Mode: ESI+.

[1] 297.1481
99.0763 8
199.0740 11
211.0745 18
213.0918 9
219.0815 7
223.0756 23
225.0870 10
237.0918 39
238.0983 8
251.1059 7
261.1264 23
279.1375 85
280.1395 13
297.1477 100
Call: The ion is C19H21O3+. tR 2.9 min.
Assigned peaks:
m/z 297.1477 C19H21O3+ precursor
m/z 279.1375 C19H19O2+
m/z 261.1264 C19H17O+
m/z 251.1059 C17H15O2+
m/z 237.0918 C16H13O2+
m/z 223.0756 C15H11O2+
m/z 219.0815 C16H11O+
m/z 213.0918 C14H13O2+
m/z 211.0745 C14H11O2+
m/z 199.0740 C13H11O2+

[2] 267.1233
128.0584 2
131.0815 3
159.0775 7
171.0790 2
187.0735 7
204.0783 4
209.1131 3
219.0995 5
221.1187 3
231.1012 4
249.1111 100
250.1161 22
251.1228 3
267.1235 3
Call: Likely formula C14H18O5 ([M+H]+, ion C14H19O5+). tR 2.5 min.
Assigned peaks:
m/z 267.1235 C14H19O5+ precursor
m/z 249.1111 C14H17O4+
m/z 219.0995 C13H15O3+
m/z 187.0735 C12H11O2+

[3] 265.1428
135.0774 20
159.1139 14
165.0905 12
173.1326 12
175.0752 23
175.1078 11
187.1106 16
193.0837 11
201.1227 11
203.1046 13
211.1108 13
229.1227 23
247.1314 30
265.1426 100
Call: The ion is C15H21O4+. tR 2.2 min.
Assigned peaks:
m/z 265.1426 C15H21O4+ precursor
m/z 247.1314 C15H19O3+
m/z 229.1227 C15H17O2+
m/z 211.1108 C15H15O+
m/z 203.1046 C13H15O2+
m/z 193.0837 C11H13O3+
m/z 187.1106 C13H15O+
m/z 175.0752 C11H11O2+
m/z 173.1326 C13H17+
m/z 165.0905 C10H13O2+
Candidates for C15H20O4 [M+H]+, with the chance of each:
14-Hydroxy-Parthenolide, C=C1C(=O)OC2C1CCC(CO)=CCCC1(C)OC21 0.22
Coronopilin, C=C1C(=O)OC2C1CCC(C)C1(O)CCC(=O)C21C 0.08
something else 0.70

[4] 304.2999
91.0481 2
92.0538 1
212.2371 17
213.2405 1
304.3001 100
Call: [M]+ of C21H38N: Benzododecinium, CCCCCCCCCCCC[N+](C)(C)Cc1ccccc1, or an isomer much like it. Likely class: Benzene and substituted derivatives. tR 4.5 min.
Assigned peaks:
m/z 304.3001 C21H38N+ precursor
m/z 212.2371 C14H30N+
Candidates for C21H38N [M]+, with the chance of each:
Benzododecinium, CCCCCCCCCCCC[N+](C)(C)Cc1ccccc1 0.94
something else 0.06

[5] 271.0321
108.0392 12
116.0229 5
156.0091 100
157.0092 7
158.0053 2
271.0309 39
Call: [M+H]+, C9H10N4O2S2, O=S(=O)(Nc1nnc(C)s1)c1ccc(N)cc1, sulfamethizole [level 2] Regioisomers cannot be ruled out by MS2. Compound class: Benzenoids > Benzene and substituted derivatives. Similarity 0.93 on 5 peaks. tR 2.5 min.

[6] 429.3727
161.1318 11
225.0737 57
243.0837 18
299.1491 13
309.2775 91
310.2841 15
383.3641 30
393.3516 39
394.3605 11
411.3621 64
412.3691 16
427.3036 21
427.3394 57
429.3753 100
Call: The ion is C29H49O2+. tR 5.1 min.
Assigned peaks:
m/z 429.3753 C29H49O2+ precursor
m/z 411.3621 C29H47O+
m/z 393.3516 C29H45+
m/z 383.3641 C28H47+
m/z 309.2775 C20H37O2+
m/z 161.1318 C12H17+

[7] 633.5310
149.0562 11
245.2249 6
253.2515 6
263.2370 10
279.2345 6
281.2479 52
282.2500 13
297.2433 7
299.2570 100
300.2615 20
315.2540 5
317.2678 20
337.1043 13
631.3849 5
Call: The ion is C36H73O8+. Likely class: Fatty Acyls. tR 4.3 min.
Assigned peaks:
m/z 317.2678 C18H37O4+
m/z 315.2540 C18H35O4+
m/z 299.2570 C18H35O3+
m/z 297.2433 C18H33O3+
m/z 281.2479 C18H33O2+
m/z 263.2370 C18H31O+
m/z 253.2515 C17H33O+
m/z 245.2249 C18H29+

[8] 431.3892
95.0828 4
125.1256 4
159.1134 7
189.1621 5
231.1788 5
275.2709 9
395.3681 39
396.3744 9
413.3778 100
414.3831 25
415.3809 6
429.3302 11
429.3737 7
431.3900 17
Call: The ion is C29H51O2+. tR 5.7 min.
Assigned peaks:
m/z 431.3900 C29H51O2+ precursor
m/z 413.3778 C29H49O+
m/z 395.3681 C29H47+
m/z 275.2709 C20H35+
m/z 189.1621 C14H21+

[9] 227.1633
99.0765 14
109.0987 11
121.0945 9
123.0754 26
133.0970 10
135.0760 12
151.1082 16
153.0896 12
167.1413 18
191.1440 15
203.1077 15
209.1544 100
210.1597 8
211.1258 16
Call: The ion is C13H23O3+. tR 3.5 min.
Assigned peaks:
m/z 209.1544 C13H21O2+
m/z 191.1440 C13H19O+
m/z 167.1413 C11H19O+
m/z 153.0896 C9H13O2+

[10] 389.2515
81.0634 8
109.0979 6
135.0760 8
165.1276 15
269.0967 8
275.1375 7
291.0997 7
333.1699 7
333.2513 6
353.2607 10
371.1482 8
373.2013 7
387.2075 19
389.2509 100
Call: No confident match or formula. tR 3.2 min.

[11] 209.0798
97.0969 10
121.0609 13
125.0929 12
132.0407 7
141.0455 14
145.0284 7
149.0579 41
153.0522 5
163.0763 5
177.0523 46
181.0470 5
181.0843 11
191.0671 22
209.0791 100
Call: The ion is C11H13O4+. tR 2.8 min.
Assigned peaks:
m/z 209.0791 C11H13O4+ precursor
m/z 181.0843 C10H13O3+
m/z 181.0470 C9H9O4+
m/z 177.0523 C10H9O3+
m/z 163.0763 C10H11O2+
m/z 149.0579 C9H9O2+
m/z 145.0284 C9H5O2+
Candidates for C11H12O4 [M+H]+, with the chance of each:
Sinapaldehyde, COc1cc(C=CC=O)cc(OC)c1O 0.10
COC(=O)C1=COC2OCC3=CCC1C32 0.07
COC(=O)C1=CC2OC1(C)C1(CC1)C2=O 0.05
something else 0.78

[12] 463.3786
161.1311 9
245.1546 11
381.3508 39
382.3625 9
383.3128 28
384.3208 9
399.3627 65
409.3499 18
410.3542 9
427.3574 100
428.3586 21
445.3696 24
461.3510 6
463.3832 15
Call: The ion is C29H51O4+. Likely class: Steroids and steroid derivatives. tR 5.8 min.
Assigned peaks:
m/z 445.3696 C29H49O3+
m/z 427.3574 C29H47O2+
m/z 399.3627 C28H47O+
m/z 383.3128 C23H43O4+
m/z 381.3508 C28H45+
m/z 245.1546 C16H21O2+
m/z 161.1311 C12H17+

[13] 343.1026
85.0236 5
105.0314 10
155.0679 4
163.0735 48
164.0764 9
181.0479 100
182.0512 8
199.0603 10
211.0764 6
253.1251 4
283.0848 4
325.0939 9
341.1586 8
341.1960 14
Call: The ion is C15H19O9+. tR 2.6 min.
Assigned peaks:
m/z 211.0764 C14H11O2+
m/z 199.0603 C9H11O5+
m/z 181.0479 C9H9O4+
m/z 163.0735 C10H11O2+
m/z 105.0314 C7H5O+

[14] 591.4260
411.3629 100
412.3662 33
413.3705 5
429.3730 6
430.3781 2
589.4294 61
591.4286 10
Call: Likely formula C35H58O7 ([M+H]+, ion C35H59O7+). tR 5.3 min.
Assigned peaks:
m/z 591.4286 C35H59O7+ precursor
m/z 429.3730 C29H49O2+
m/z 411.3629 C29H47O+
Candidates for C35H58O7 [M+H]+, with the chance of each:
CCC(CCC(C)C1CCC2C3C(=O)C=C4CC(OC5OC(CO)C(O)C(O)C5O)CCC4(C)C3CCC12C)C(C)C 0.47
something else 0.53

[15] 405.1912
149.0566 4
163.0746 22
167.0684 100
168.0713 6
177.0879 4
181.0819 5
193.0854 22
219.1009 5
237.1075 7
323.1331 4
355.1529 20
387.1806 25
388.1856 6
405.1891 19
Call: The ion is C22H29O7+. tR 2.7 min.
Assigned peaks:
m/z 405.1891 C22H29O7+ precursor
m/z 387.1806 C22H27O6+
m/z 355.1529 C21H23O5+
m/z 219.1009 C13H15O3+
m/z 193.0854 C11H13O3+
m/z 167.0684 C9H11O3+
m/z 163.0746 C10H11O2+

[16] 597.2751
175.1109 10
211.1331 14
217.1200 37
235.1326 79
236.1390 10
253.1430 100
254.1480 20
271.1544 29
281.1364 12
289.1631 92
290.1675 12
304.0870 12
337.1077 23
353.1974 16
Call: Likely formula C26H44O15 ([M+H]+, ion C26H45O15+). tR 2.6 min.
Assigned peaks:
m/z 353.1974 C19H29O6+
m/z 289.1631 C14H25O6+
m/z 281.1364 C15H21O5+
m/z 271.1544 C14H23O5+
m/z 253.1430 C14H21O4+
m/z 235.1326 C14H19O3+
m/z 217.1200 C14H17O2+
m/z 211.1331 C12H19O3+
m/z 175.1109 C12H15O+

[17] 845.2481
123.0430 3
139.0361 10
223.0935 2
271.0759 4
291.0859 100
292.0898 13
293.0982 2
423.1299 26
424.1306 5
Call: The ion is C40H45O20+. Likely class: Flavonoids. tR 2.1 min.
Assigned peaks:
m/z 291.0859 C15H15O6+
Candidates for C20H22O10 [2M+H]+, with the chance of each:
Oc1ccc(C2Oc3cc(OC4OCC(O)C(O)C4O)cc(O)c3CC2O)cc1O 0.30
OCC1OC(Oc2cc(O)c3c(c2)OC(c2ccc(O)c(O)c2)C(O)C3)C(O)C1O 0.08
something else 0.62

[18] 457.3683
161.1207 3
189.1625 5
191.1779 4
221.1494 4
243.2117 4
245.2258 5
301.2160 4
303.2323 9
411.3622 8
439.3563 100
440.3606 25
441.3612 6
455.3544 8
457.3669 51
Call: The ion is C30H49O3+. tR 5.8 min.
Assigned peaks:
m/z 457.3669 C30H49O3+ precursor
m/z 439.3563 C30H47O2+
m/z 411.3622 C29H47O+
m/z 303.2323 C20H31O2+
m/z 301.2160 C20H29O2+
m/z 245.2258 C18H29+
m/z 243.2117 C18H27+
m/z 191.1779 C14H23+
m/z 189.1625 C14H21+

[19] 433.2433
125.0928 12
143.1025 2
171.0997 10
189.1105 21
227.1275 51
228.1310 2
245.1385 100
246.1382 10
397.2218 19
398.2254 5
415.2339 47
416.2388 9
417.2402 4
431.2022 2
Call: Best ion formula, uncertain: C21H37O9+. tR 3.5 min.
Assigned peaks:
m/z 415.2339 C21H35O8+
m/z 397.2218 C21H33O7+
m/z 245.1385 C12H21O5+
m/z 227.1275 C12H19O4+
m/z 189.1105 C9H17O4+
m/z 171.0997 C9H15O3+

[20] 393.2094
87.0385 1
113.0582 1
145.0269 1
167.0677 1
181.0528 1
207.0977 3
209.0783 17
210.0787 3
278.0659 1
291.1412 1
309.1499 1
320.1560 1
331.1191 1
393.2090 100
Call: The ion is C16H34NaO9+. This ion alone may not settle the call. tR 2.4 min.

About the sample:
Species: Homo sapiens
Instrument: maXis
Material: skin
Clinical group: healthy
Dataset: DrugMetabolism
